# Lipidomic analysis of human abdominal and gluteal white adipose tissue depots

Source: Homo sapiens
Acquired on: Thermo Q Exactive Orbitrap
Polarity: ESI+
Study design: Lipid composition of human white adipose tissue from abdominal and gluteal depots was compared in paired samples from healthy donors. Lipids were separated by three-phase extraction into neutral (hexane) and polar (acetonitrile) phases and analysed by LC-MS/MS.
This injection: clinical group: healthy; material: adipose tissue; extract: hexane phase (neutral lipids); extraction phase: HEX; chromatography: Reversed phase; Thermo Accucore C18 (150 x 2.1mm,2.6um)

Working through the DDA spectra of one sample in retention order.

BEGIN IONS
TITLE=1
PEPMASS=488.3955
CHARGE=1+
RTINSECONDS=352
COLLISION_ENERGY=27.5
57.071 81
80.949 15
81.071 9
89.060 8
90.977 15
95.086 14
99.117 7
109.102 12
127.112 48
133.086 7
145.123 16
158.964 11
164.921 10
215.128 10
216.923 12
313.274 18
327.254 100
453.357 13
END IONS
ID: Best ion formula, uncertain: C27H54NO6+.
Fragment ions: 327.254 C19H35O4+; 313.274 C19H37O3+; 215.128 C11H19O4+; 145.123 C8H17O2+; 127.112 C8H15O+; 109.102 C8H13+; 99.117 C7H15+; 95.086 C7H11+; 81.071 C6H9+; 57.071 C4H9+

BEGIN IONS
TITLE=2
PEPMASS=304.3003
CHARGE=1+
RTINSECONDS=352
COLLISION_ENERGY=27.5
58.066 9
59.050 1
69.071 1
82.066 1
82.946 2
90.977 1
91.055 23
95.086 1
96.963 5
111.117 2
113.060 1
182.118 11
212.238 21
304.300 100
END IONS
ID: Benzododecinium, CCCCCCCCCCCC[N+](C)(C)Cc1ccccc1 or a close isomer (C21H38N, [M]+). Likely class: Benzene and substituted derivatives.
Candidates for C21H38N [M]+, with the chance of each: Benzododecinium, CCCCCCCCCCCC[N+](C)(C)Cc1ccccc1, p=0.99; other, p=0.01
Fragment ions: 304.300 C21H38N+ precursor; 212.238 C14H30N+; 111.117 C8H15+; 91.055 C7H7+; 58.066 C3H8N+

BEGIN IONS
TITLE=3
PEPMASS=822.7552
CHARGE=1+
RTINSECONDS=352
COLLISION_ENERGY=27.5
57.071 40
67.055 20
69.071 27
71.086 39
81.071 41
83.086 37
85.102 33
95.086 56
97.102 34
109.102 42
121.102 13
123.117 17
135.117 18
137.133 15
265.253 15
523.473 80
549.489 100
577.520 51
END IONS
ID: Lipid: TG 48:1 (C51H96O6, [M+NH4]+).
Fragment ions: 577.520 C37H69O4+; 549.489 C35H65O4+; 523.473 C33H63O4+; 265.253 C18H33O+; 109.102 C8H13+; 97.102 C7H13+; 95.086 C7H11+; 85.102 C6H13+; 83.086 C6H11+; 81.071 C6H9+; 71.086 C5H11+; 69.071 C5H9+; 67.055 C5H7+; 57.071 C4H9+
